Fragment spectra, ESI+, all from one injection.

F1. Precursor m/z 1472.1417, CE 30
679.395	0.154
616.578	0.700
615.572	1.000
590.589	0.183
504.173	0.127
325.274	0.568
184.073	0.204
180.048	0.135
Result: Not annotated. Eluted at 16.2 min.

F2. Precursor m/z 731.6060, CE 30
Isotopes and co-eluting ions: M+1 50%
670.555	0.047
591.596	0.114
590.586	0.918 (C39H76NO2+)
573.577	0.125
572.576	1.000 (C39H74NO+)
364.357	0.243 (C24H46NO+)
250.253	0.651 (C17H32N+)
121.101	0.045 (C9H13+)
97.101	0.042 (C7H13+)
95.085	0.049 (C7H11+)
Result: Ion formula C41H84N2O6P+; adduct and structure open. Likely class: Organic phosphoric acids and derivatives. Eluted at 16.2 min.

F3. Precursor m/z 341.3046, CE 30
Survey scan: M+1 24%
341.305	1.000 (C21H41O3+ (precursor))
322.058	0.122
293.798	0.104
285.275	0.137
153.860	0.112
95.085	0.161 (C7H11+)
85.101	0.221 (C6H13+)
71.085	0.244 (C5H11+)
57.070	0.236 (C4H9+)
57.034	0.107 (C3H5O+)
Result: Ion formula C21H41O3+; adduct and structure open. Likely class: Glycerolipids. May be an in-source fragment. Eluted at 16.2 min.

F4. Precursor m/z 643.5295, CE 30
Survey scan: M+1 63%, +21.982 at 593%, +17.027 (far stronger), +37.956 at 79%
643.529	0.426 (C41H71O5+ (precursor))
359.258	0.224 (C23H35O3+)
341.305	0.912 (C21H41O3+)
285.221	1.000 (C20H29O+)
267.210	0.607 (C20H27+)
257.226	0.154 (C19H29+)
201.163	0.375 (C15H21+)
187.148	0.239 (C14H19+)
173.132	0.161 (C13H17+)
95.085	0.172 (C7H11+)
Result: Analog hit: DG 40:6 | [M+H]+ | delta -26.0157 | -C2H2. Ion C41H71O5+, neutral C41H70O5. Probably C2H2 fewer; the site is not known. Eluted at 16.2 min.

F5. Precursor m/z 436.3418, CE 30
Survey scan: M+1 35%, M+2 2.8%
414.124	0.070
267.048	0.066
167.034	0.138 (C8H7O4+)
162.897	0.065
156.819	0.069
149.023	1.000 (C8H5O3+)
109.085	0.063
99.043	0.081 (C5H7O2+)
71.085	0.113 (C5H11+)
57.070	0.092 (C4H9+)
Result: Ion C26H46NO4+, likely [M+NH4]+ of C26H42O4; structure open. Likely class: Benzene and substituted derivatives. Eluted at 16.3 min.
Candidates for C26H42O4 [M+NH4]+, with the chance of each: Dinonyl phthalate, CCCCCCCCCOC(=O)c1ccccc1C(=O)OCCCCCCCCC, p=11% | Octyl decyl phthalate, CCCCCCCCCCOC(=O)c1ccccc1C(=O)OCCCCCCCC, p=5% | 1-O-heptyl 2-O-undecyl benzene-1,2-dicarboxylate, CCCCCCCCCCCOC(=O)c1ccccc1C(=O)OCCCCCCC, p=4% | bis(2-ethylheptyl) benzene-1,2-dicarboxylate, CCCCCC(CC)COC(=O)c1ccccc1C(=O)OCC(CC)CCCCC, p=3% | something else, p=77%

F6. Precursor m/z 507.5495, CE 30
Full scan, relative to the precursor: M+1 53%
416.655	0.097
125.132	0.107 (C9H17+)
111.117	0.534 (C8H15+)
97.101	1.000 (C7H13+)
85.101	0.387 (C6H13+)
83.085	0.582 (C6H11+)
71.085	0.581 (C5H11+)
69.070	0.420 (C5H9+)
59.060	0.119
57.070	0.485 (C4H9+)
Result: Tentative composition C35H71O+. Eluted at 16.3 min.
Candidates for C35H70O [M+H]+, with the chance of each: 6-pentatriacontanone, CCCCCCCCCCCCCCCCCCCCCCCCCCCCCC(=O)CCCCC, p=5% | 18-pentatriacontanone, CCCCCCCCCCCCCCCCCC(=O)CCCCCCCCCCCCCCCCC, p=4% | pentatriacontan-16-one, CCCCCCCCCCCCCCCCCCCC(=O)CCCCCCCCCCCCCCC, p=4% | pentatriacontan-8-one, CCCCCCCCCCCCCCCCCCCCCCCCCCCC(=O)CCCCCCC, p=4% | something else, p=83%

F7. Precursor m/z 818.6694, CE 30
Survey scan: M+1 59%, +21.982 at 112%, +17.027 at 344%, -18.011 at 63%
656.612	0.097
639.610	0.105
638.608	1.000 (C40H80NO4+)
620.595	0.225 (C40H78NO3+)
370.370	0.054
286.273	0.200 (C17H36NO2+)
268.263	0.567 (C17H34NO+)
251.236	0.090 (C17H31O+)
250.252	0.198 (C17H32N+)
184.073	0.057
Result: Lipid HexCer 40:0;O4 (C46H91NO10, [M+H]+); chains and positions are not fixed. Eluted at 16.3 min.

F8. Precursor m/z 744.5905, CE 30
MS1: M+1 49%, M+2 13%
604.573	0.092
603.570	1.000 (C40H75O3+)
308.295	0.100 (C20H38NO+)
125.132	0.078 (C9H17+)
111.117	0.248 (C8H15+)
97.101	0.459 (C7H13+)
95.085	0.096 (C7H11+)
85.101	0.098 (C6H13+)
83.085	0.396 (C6H11+)
81.070	0.076 (C6H9+)
Result: Tentative composition C42H83NO7P+. Eluted at 16.3 min.

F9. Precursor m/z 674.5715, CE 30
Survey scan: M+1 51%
361.273	0.653 (C23H37O3+)
353.305	1.000 (C22H41O3+)
287.236	0.325 (C20H31O+)
149.132	0.133 (C11H17+)
135.116	0.134 (C10H15+)
121.101	0.174 (C9H13+)
109.101	0.164 (C8H13+)
95.085	0.184 (C7H11+)
93.070	0.138 (C7H9+)
81.070	0.183 (C6H9+)
Result: [M+NH4]+ of DG 19:1_20:4, C42H72O5 (rule-based lipid annotation). Chain lengths come from the fragments; sn-positions and double-bond positions are open. Eluted at 16.3 min.

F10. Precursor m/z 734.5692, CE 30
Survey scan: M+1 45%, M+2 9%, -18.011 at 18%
594.553	0.161
593.550	1.000 (C38H73O4+)
123.116	0.053 (C9H15+)
111.116	0.042 (C8H15+)
109.101	0.072 (C8H13+)
97.101	0.061 (C7H13+)
95.085	0.099 (C7H11+)
85.101	0.051 (C6H13+)
83.085	0.050 (C6H11+)
81.070	0.054 (C6H9+)
Result: Lipid: PE 35:0 (C40H80NO8P, [M+H]+). Only the total of carbons and double bonds is known. Eluted at 16.3 min.

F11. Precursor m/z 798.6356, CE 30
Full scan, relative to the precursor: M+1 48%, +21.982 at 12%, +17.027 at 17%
798.624	0.049
739.548	0.040
184.073	1.000 (C5H15NO4P+)
Result: Ion C46H89NO7P+, likely [M+H]+ of C46H88NO7P; structure open. Likely class: Glycerophospholipids. Eluted at 16.4 min.

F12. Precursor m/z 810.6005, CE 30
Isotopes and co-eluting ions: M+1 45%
670.588	0.115 (C40H81NO4P+)
669.581	1.000 (C44H77O4+)
330.278	0.038
184.074	0.084 (C5H15NO4P+)
119.085	0.049 (C9H11+)
109.101	0.056 (C8H13+)
97.101	0.046 (C7H13+)
95.085	0.098 (C7H11+)
93.070	0.038
91.054	0.054 (C7H7+)
Result: Ion formula C46H85NO8P+; adduct and structure open. Likely class: Glycerophospholipids. Eluted at 16.4 min.

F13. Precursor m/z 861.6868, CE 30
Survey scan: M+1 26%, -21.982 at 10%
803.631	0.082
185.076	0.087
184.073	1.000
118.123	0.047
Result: Unassigned. Eluted at 16.4 min.

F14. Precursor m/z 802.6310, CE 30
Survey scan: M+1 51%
184.073	1.000 (C5H15NO4P+)
Result: Lipid PC 37:1 (C45H88NO8P, [M+H]+); chains and positions are not fixed. Eluted at 16.4 min.

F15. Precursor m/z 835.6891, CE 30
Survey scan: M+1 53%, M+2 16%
184.073	1.000 (C5H15NO4P+)
Result: Ion formula C46H96N2O8P+; adduct and structure open. Likely class: Glycerophospholipids. Eluted at 16.4 min.

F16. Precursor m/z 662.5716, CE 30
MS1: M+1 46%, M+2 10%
627.535	0.424 (C41H71O4+)
607.395	0.170
551.329	0.434
495.266	0.776
363.289	0.696 (C23H39O3+)
339.289	1.000 (C21H39O3+)
289.252	0.173 (C20H33O+)
135.117	0.187 (C10H15+)
95.085	0.195 (C7H11+)
81.070	0.164 (C6H9+)
Result: DG 18:1_20:3, C41H72O5, [M+NH4]+; diacylglycerol by its class-specific fragments. Eluted at 16.4 min.

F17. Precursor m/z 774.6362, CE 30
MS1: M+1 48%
184.073	1.000 (C5H15NO4P+)
Result: ether phosphatidylcholine; PC O-36:1; C44H88NO7P; [M+H]+. Eluted at 16.4 min.

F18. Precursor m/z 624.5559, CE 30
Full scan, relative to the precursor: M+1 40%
589.519	0.510 (C38H69O4+)
339.289	0.171 (C21H39O3+)
337.274	0.907 (C21H37O3+)
327.289	1.000 (C20H39O3+)
325.272	0.129 (C20H37O3+)
123.117	0.092 (C9H15+)
109.101	0.126 (C8H13+)
97.101	0.102 (C7H13+)
95.085	0.135 (C7H11+)
81.070	0.119 (C6H9+)
Result: Head-group and chain ions give diacylglycerol: DG 17:0_18:2, C38H70O5, [M+NH4]+. Chain lengths come from the fragments; sn-positions and double-bond positions are open. Eluted at 16.4 min.

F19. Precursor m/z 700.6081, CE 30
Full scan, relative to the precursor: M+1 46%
173.081	0.410 (C8H13O4+)
125.132	0.041 (C9H17+)
113.059	1.000 (C6H9O2+)
111.117	0.071 (C8H15+)
97.101	0.088 (C7H13+)
95.049	0.119 (C6H7O+)
85.101	0.034
85.065	0.133 (C5H9O+)
83.085	0.044 (C6H11+)
83.049	0.192 (C5H7O+)
Result: Ion formula C41H82NO7+; adduct and structure open. Eluted at 16.5 min.

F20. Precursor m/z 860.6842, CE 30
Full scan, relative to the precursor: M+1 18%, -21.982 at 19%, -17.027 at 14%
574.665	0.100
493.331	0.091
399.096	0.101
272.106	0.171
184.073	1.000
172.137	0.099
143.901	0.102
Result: No confident match or formula. Eluted at 16.5 min.

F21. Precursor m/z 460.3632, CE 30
383.315	0.432 (C23H43O4+)
159.065	1.000 (C7H11O4+)
153.181	0.254
135.080	0.314 (C9H11O+)
122.073	0.222 (C8H10O+•)
119.085	0.302 (C9H11+)
102.127	0.305
88.112	0.409
65.949	0.237
58.911	0.235
Result: Ion formula C25H50NO6+; adduct and structure open. Eluted at 16.5 min.

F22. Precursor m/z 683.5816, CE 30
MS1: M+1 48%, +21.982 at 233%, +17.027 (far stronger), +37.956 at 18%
173.081	0.326 (C8H13O4+)
125.132	0.061 (C9H17+)
113.059	1.000 (C6H9O2+)
111.117	0.140 (C8H15+)
97.101	0.159 (C7H13+)
95.049	0.147 (C6H7O+)
85.101	0.076 (C6H13+)
85.065	0.139 (C5H9O+)
83.085	0.082 (C6H11+)
83.049	0.260 (C5H7O+)
Result: Tentative composition C41H79O7+. This ion alone may not settle the call. Eluted at 16.5 min.

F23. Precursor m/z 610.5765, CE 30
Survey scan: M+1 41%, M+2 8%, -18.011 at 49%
574.558	0.118
562.557	0.049
268.263	0.133 (C17H34NO+)
250.253	1.000 (C17H32N+)
238.253	0.262 (C16H32N+)
Result: Lipid Cer 38:1;O3 (C38H75NO4, [M+H]+); chains and positions are not fixed. Eluted at 16.5 min.

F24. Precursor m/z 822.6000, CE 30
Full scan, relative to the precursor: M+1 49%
682.583	0.151
681.581	1.000 (C45H77O4+)
397.367	0.665 (C25H49O3+)
184.073	0.107 (C5H15NO4P+)
140.068	0.108
131.085	0.115 (C10H11+)
119.085	0.093 (C9H11+)
109.101	0.086 (C8H13+)
95.085	0.155 (C7H11+)
91.054	0.087 (C7H7+)
Result: Ion formula C47H85NO8P+; adduct and structure open. Likely class: Glycerophospholipids. Eluted at 16.5 min.

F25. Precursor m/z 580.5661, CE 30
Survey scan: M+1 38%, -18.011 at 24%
562.556	0.050 (C37H72NO2+)
268.263	0.153 (C17H34NO+)
251.257	0.033
250.253	1.000 (C17H32N+)
238.253	0.108 (C16H32N+)
236.237	0.086 (C16H30N+)
Result: Ion formula C37H74NO3+; adduct and structure open. Likely class: Sphingolipids. Eluted at 16.5 min.

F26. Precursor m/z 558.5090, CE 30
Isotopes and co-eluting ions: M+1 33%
173.081	0.430 (C8H13O4+)
113.059	1.000 (C6H9O2+)
112.075	0.054
95.049	0.036
85.065	0.127 (C5H9O+)
83.049	0.190 (C5H7O+)
Result: Ion formula C33H68NO5+; adduct and structure open. Eluted at 16.5 min.

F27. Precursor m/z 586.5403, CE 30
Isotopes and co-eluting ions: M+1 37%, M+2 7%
551.504	0.677
352.349	0.265
327.290	1.000
323.153	0.227
299.257	0.897 (C18H35O3+)
255.896	0.186
217.099	0.178
102.120	0.196
Result: Level 3: DG 15:0_17:0 | C35H68O5 | [M+NH4]+. Eluted at 16.5 min.

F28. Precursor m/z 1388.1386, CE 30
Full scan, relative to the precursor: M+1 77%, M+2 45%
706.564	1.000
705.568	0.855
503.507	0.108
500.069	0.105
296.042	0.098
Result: Unassigned. Eluted at 16.5 min.

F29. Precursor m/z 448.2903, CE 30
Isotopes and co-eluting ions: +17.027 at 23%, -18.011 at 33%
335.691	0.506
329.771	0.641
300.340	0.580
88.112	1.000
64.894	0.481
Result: No confident match or formula. Eluted at 16.5 min.

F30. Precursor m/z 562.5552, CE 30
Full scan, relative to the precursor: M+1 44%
562.555	0.076 (C37H72NO2+ (precursor))
268.263	0.189 (C17H34NO+)
254.247	0.045 (C16H32NO+)
251.257	0.056
250.252	1.000 (C17H32N+)
238.252	0.784 (C16H32N+)
236.237	0.260 (C16H30N+)
224.237	0.042 (C15H30N+)
222.222	0.037
95.085	0.031
Result: Ion formula C37H72NO2+; adduct and structure open. Likely class: Sphingolipids. Eluted at 16.5 min.

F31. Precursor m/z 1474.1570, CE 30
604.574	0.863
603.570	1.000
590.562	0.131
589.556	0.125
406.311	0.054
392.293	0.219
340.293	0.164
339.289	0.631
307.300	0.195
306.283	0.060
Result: Unassigned. Eluted at 16.5 min.

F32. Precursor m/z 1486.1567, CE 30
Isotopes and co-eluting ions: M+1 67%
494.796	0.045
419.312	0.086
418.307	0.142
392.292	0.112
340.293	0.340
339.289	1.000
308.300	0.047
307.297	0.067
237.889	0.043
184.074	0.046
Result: No annotation. Eluted at 16.6 min.

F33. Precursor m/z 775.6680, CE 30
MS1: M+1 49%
184.073	1.000 (C5H15NO4P+)
Result: Ion C44H92N2O6P+, likely [M+H]+ of C44H91N2O6P; structure open. Likely class: Sphingolipids. Eluted at 16.6 min.

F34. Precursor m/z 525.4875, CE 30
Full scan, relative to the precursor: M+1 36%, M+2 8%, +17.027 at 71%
139.148	0.110 (C10H19+)
125.132	0.342 (C9H17+)
111.117	0.853 (C8H15+)
99.117	0.076 (C7H15+)
97.101	1.000 (C7H13+)
85.101	0.421 (C6H13+)
83.085	0.545 (C6H11+)
71.085	0.477 (C5H11+)
69.070	0.326 (C5H9+)
57.070	0.291 (C4H9+)
Result: Tentative composition C33H65O4+. This ion alone may not settle the call. Eluted at 16.6 min.

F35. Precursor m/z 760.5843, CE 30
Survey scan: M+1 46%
620.571	0.090
619.565	1.000 (C40H75O4+)
299.061	0.085
184.073	0.117 (C5H15NO4P+)
149.044	0.046 (C5H9O5+)
109.101	0.057 (C8H13+)
97.101	0.052 (C7H13+)
95.085	0.093 (C7H11+)
83.086	0.047 (C6H11+)
81.070	0.058 (C6H9+)
Result: Ion formula C42H83NO8P+; adduct and structure open. Likely class: Glycerophospholipids. Eluted at 16.6 min.

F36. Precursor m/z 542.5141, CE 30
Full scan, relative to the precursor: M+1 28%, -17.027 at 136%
153.164	0.075 (C11H21+)
139.148	0.113 (C10H19+)
125.132	0.394 (C9H17+)
111.116	0.816 (C8H15+)
99.117	0.071 (C7H15+)
97.101	1.000 (C7H13+)
85.101	0.324 (C6H13+)
83.085	0.446 (C6H11+)
71.085	0.405 (C5H11+)
69.070	0.237 (C5H9+)
Result: Ion C33H68NO4+, likely [M+NH4]+ of C33H64O4; structure open. Eluted at 16.6 min.

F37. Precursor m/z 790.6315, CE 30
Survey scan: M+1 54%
184.073	1.000 (C5H15NO4P+)
Result: Ion formula C44H89NO8P+; adduct and structure open. Likely class: Glycerophospholipids. Eluted at 16.6 min.

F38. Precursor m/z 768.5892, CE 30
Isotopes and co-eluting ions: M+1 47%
406.308	0.185 (C21H45NO4P+)
364.294	0.062
363.289	1.000 (C23H39O3+)
321.316	0.055
308.332	0.062
121.102	0.048 (C9H13+)
109.101	0.061 (C8H13+)
95.085	0.125 (C7H11+)
93.070	0.059 (C7H9+)
81.070	0.088 (C6H9+)
Result: Ion C44H83NO7P+, likely [M+H]+ of C44H82NO7P; structure open. Likely class: Glycerophospholipids. Eluted at 16.6 min.

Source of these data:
Organism: Caenorhabditis elegans
Instrument: Thermo Orbitrap ID-X Tribrid
Material: whole worms (day 1 adults)
Time: day 1 adult
Medium: NGM plates with OP50, 51 mM NaCl
Genotype: wild type
Method: positive mode lipidomics, C18
Run details: sample source: C.Elegans tissue
Data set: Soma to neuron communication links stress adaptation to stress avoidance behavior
